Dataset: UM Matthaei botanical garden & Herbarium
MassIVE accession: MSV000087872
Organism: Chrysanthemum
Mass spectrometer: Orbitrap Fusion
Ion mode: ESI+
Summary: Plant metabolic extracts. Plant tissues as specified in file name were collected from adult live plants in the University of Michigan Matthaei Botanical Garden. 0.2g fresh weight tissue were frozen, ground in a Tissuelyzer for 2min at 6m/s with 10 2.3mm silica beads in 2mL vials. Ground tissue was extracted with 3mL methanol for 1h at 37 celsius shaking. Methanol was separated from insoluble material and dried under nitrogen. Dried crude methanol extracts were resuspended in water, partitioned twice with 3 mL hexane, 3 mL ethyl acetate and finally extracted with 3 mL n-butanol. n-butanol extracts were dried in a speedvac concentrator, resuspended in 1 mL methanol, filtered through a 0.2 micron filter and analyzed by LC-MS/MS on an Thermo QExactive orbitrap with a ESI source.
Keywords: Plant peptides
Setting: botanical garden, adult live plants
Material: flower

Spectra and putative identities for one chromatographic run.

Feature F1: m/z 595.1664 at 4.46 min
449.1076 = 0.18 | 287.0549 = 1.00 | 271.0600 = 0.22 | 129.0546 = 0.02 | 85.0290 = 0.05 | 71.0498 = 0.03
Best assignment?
Ion formula C27H31O15+; adduct and structure open.
Assigned peaks: 85.0290: C4H5O2+; 271.0600: C15H11O5+; 287.0549: C15H11O6+; 449.1076: C21H21O11+ (C6H10O4 lost)

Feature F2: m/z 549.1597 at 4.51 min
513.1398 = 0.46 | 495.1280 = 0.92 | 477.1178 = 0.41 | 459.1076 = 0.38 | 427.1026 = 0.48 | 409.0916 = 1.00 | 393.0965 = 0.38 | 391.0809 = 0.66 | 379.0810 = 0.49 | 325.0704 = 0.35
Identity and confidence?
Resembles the [M+H]+ spectrum of Isoschaftoside (O=c1cc(-c2ccc(O)cc2)oc2c(C3OC(CO)C(O)C(O)C3O)c(O)c(C3OCC(O)C(O)C3O)c(O)c12, m/z 565.1552); the precursor differs by -O. Ion C26H29O13+, neutral C26H28O13. The scaffold is a hypothesis.
Assigned peaks: 325.0704: C18H13O6+; 427.1026: C22H19O9+ (C4H10O4 lost); 459.1076: C26H19O8+ (H10O5 lost); 477.1178: C26H21O9+ (H8O4 lost); 495.1280: C26H23O10+ (3 H2O lost); 513.1398: C26H25O11+ (2 H2O lost)

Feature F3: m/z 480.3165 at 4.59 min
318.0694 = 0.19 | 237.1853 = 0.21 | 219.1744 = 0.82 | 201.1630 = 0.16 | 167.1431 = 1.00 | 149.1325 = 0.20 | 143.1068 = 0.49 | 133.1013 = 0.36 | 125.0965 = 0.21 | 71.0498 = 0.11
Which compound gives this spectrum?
Ion C23H46NO9+, likely [M+NH4]+ of C23H42O9; structure open.
Assigned peaks: 71.0498: C4H7O+; 125.0965: C8H13O+; 133.1013: C10H13+; 143.1068: C8H15O2+; 149.1325: C11H17+; 167.1431: C11H19O+; 201.1630: C15H21+; 219.1744: C15H23O+; 237.1853: C15H25O2+

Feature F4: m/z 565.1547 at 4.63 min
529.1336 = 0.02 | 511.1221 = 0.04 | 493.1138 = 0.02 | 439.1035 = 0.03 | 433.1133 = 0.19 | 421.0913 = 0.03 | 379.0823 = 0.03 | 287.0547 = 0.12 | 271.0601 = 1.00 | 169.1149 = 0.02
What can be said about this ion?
Ion C26H29O14+, likely [M+H]+ of C26H28O14; structure open.
Assigned peaks: 271.0601: C15H11O5+; 287.0547: C15H11O6+; 433.1133: C21H21O10+ (C5H8O4 lost); 511.1221: C26H23O11+ (3 H2O lost)

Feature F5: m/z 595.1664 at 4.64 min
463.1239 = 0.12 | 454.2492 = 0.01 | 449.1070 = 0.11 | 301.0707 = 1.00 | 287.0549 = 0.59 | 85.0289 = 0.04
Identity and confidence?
Ion formula C27H31O15+; adduct and structure open.
Assigned peaks: 287.0549: C15H11O6+; 301.0707: C16H13O6+; 449.1070: C21H21O11+ (C6H10O4 lost); 463.1239: C22H23O11+ (C5H8O4 lost)

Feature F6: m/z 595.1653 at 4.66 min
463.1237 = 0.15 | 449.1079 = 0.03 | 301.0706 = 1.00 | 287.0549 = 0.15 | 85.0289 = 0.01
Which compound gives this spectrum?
Ion formula C27H31O15+; adduct and structure open.
Assigned peaks: 287.0549: C15H11O6+; 301.0706: C16H13O6+; 463.1237: C22H23O11+ (C5H8O4 lost)

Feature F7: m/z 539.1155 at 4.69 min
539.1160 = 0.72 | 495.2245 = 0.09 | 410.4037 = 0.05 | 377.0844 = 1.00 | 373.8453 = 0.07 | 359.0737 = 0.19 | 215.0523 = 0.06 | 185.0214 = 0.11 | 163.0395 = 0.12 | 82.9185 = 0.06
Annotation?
[M+Na]+ of C25H24O12. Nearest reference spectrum Isochlorogenic acid A, O=C(C=Cc1ccc(O)c(O)c1)OC1CC(O)(C(=O)O)CC(OC(=O)C=Cc2ccc(O)c(O)c2)C1O; the fit is partial, so an isomer is as likely. Ambiguous: Cynarin (O=C(C=Cc1ccc(O)c(O)c1)OC1CC(OC(=O)C=Cc2ccc(O)c(O)c2)(C(=O)O)CC(O)C1O) fits too.
Assigned peaks: 163.0395: C9H7O3+; 185.0214: C9H6NaO3+; 215.0523: C7H12NaO6+; 359.0737: C16H16NaO8+ (C9H8O4 lost); 377.0844: C16H18NaO9+ (C9H6O3 lost); 539.1160: C25H24NaO12+ (precursor)

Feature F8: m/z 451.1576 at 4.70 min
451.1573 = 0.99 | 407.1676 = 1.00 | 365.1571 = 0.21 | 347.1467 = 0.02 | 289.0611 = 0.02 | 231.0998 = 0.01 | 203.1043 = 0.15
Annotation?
Ion C20H28NaO10+, likely [M+Na]+ of C20H28O10; structure open.
Assigned peaks: 203.1043: C11H16NaO2+; 365.1571: C17H26NaO7+ (C3H2O3 lost); 407.1676: C19H28NaO8+ (CO2 lost); 451.1573: C20H28NaO10+ (precursor)

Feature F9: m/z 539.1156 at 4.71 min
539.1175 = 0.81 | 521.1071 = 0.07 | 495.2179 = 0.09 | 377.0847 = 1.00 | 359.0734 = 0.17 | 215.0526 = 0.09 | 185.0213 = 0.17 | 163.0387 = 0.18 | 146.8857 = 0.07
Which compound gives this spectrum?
[M+Na]+ of Isochlorogenic acid A (C25H24O12); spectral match. O=C(C=Cc1ccc(O)c(O)c1)OC1CC(O)(C(=O)O)CC(OC(=O)C=Cc2ccc(O)c(O)c2)C1O.
Assigned peaks: 163.0387: C9H7O3+ caffeoyl acylium; 185.0213: C9H6NaO3+; 215.0526: C7H12NaO6+; 359.0734: C16H16NaO8+ (C9H8O4 lost); 377.0847: C16H18NaO9+ (C9H6O3 lost); 521.1071: C25H22NaO11+ (H2O lost); 539.1175: C25H24NaO12+ (precursor)

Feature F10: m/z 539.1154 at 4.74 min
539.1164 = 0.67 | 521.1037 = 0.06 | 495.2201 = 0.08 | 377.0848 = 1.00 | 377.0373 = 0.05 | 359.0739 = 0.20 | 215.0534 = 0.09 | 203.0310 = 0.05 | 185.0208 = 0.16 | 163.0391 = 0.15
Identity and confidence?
Level 3: C25H24O12 | [M+Na]+ | Isochlorogenic acid A or isomer | O=C(C=Cc1ccc(O)c(O)c1)OC1CC(O)(C(=O)O)CC(OC(=O)C=Cc2ccc(O)c(O)c2)C1O.
Assigned peaks: 163.0391: C9H7O3+; 185.0208: C9H6NaO3+; 203.0310: C9H8NaO4+; 215.0534: C7H12NaO6+; 359.0739: C16H16NaO8+ (C9H8O4 lost); 377.0848: C16H18NaO9+ (C9H6O3 lost); 521.1037: C25H22NaO11+ (H2O lost); 539.1164: C25H24NaO12+ (precursor)

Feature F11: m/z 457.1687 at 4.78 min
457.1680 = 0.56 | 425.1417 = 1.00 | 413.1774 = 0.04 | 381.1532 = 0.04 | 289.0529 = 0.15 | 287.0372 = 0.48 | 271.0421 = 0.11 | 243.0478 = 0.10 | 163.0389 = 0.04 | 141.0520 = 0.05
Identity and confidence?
Ion C19H30NaO11+, likely [M+Na]+ of C19H30O11; structure open.
Assigned peaks: 141.0520: C5H10NaO3+; 243.0478: C8H12NaO7+; 271.0421: C9H12NaO8+ (C10H18O3 lost); 287.0372: C9H12NaO9+ (C10H18O2 lost); 289.0529: C9H14NaO9+ (C10H16O2 lost); 413.1774: C18H30NaO9+ (CO2 lost); 425.1417: C18H26NaO10+ (CH4O lost); 457.1680: C19H30NaO11+ (precursor)

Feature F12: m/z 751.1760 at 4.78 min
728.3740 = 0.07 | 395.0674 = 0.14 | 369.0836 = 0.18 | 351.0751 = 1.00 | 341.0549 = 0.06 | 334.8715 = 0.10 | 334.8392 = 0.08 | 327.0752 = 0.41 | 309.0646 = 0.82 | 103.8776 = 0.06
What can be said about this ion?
Unknown.

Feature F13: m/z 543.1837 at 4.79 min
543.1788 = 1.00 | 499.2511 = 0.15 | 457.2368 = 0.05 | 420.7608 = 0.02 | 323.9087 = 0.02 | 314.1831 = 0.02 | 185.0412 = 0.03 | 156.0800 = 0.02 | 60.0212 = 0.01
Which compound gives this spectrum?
Not annotated.

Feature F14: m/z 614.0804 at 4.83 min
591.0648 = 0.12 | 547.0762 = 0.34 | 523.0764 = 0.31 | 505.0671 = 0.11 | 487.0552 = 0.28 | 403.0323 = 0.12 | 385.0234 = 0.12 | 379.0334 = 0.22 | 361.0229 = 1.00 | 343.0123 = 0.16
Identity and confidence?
No annotation.

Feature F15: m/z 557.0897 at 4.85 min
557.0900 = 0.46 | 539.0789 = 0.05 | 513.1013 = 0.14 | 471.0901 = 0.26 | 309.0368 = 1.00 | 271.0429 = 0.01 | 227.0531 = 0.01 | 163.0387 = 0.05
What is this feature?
Ion formula C24H22NaO14+; adduct and structure open.
Assigned peaks: 163.0387: C9H7O3+; 309.0368: C15H10NaO6+; 471.0901: C21H20NaO11+ (C3H2O3 lost); 513.1013: C23H22NaO12+ (CO2 lost); 539.0789: C24H20NaO13+ (H2O lost); 557.0900: C24H22NaO14+ (precursor)

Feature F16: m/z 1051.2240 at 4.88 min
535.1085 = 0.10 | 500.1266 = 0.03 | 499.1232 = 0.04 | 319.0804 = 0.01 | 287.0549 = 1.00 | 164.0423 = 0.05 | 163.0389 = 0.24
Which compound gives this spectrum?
Unknown.

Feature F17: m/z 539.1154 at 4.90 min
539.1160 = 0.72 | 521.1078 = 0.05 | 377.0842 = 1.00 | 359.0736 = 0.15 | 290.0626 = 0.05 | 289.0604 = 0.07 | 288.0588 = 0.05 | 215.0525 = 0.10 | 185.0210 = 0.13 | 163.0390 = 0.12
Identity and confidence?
Putatively Isochlorogenic acid A (C25H24O12, [M+Na]+): c1(C=CC(=O)OC2CC(O)(C(=O)O)CC(OC(=O)C=Cc3ccc(O)c(O)c3)C2O)ccc(O)c(O)c1.
Assigned peaks: 163.0390: C9H7O3+ caffeoyl acylium; 185.0210: C9H6NaO3+; 215.0525: C7H12NaO6+; 359.0736: C16H16NaO8+ (C9H8O4 lost); 377.0842: C16H18NaO9+ (C9H6O3 lost); 521.1078: C25H22NaO11+ (H2O lost); 539.1160: C25H24NaO12+ (precursor)

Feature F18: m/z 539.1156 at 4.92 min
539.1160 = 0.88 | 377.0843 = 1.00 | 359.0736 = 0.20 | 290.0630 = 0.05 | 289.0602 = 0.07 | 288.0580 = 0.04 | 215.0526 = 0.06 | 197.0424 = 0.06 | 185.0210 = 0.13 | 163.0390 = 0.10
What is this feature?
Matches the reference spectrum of Isochlorogenic acid A. Formula C25H24O12, ion [M+Na]+, structure O=C(C=Cc1ccc(O)c(O)c1)OC1CC(O)(C(=O)O)CC(OC(=O)C=Cc2ccc(O)c(O)c2)C1O.
Assigned peaks: 163.0390: C9H7O3+ caffeoyl acylium; 185.0210: C9H6NaO3+; 197.0424: C7H10NaO5+; 215.0526: C7H12NaO6+; 359.0736: C16H16NaO8+ (C9H8O4 lost); 377.0843: C16H18NaO9+ (C9H6O3 lost); 539.1160: C25H24NaO12+ (precursor)

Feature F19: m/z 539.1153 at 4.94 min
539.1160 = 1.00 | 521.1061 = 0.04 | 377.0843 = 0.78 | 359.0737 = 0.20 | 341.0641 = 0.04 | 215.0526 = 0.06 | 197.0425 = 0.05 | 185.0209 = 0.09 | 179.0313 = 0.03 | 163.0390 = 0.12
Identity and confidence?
[M+Na]+, C25H24O12, O=C(C=Cc1ccc(O)c(O)c1)OC1CC(O)(C(=O)O)CC(OC(=O)C=Cc2ccc(O)c(O)c2)C1O, Isochlorogenic acid A [level 2] A positional isomer or stereoisomer could give the same spectrum.
Assigned peaks: 163.0390: C9H7O3+ caffeoyl acylium; 179.0313: C7H8NaO4+; 185.0209: C9H6NaO3+; 197.0425: C7H10NaO5+; 215.0526: C7H12NaO6+; 359.0737: C16H16NaO8+ (C9H8O4 lost); 377.0843: C16H18NaO9+ (C9H6O3 lost); 521.1061: C25H22NaO11+ (H2O lost); 539.1160: C25H24NaO12+ (precursor)

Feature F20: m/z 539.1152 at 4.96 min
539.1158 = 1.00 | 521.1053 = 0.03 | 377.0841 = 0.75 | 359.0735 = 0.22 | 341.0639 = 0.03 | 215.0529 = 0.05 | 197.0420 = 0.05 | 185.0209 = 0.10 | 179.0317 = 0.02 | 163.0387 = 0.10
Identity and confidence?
Level 2: Isochlorogenic acid A | C25H24O12 | [M+Na]+ | C(=O)(C=Cc1ccc(O)c(O)c1)OC1CC(O)(C(=O)O)CC(OC(=O)C=Cc2ccc(O)c(O)c2)C1O Isomers are not excluded.
Assigned peaks: 163.0387: C9H7O3+ caffeoyl acylium; 179.0317: C7H8NaO4+; 185.0209: C9H6NaO3+; 197.0420: C7H10NaO5+; 215.0529: C7H12NaO6+; 359.0735: C16H16NaO8+ (C9H8O4 lost); 377.0841: C16H18NaO9+ (C9H6O3 lost); 521.1053: C25H22NaO11+ (H2O lost); 539.1158: C25H24NaO12+ (precursor)
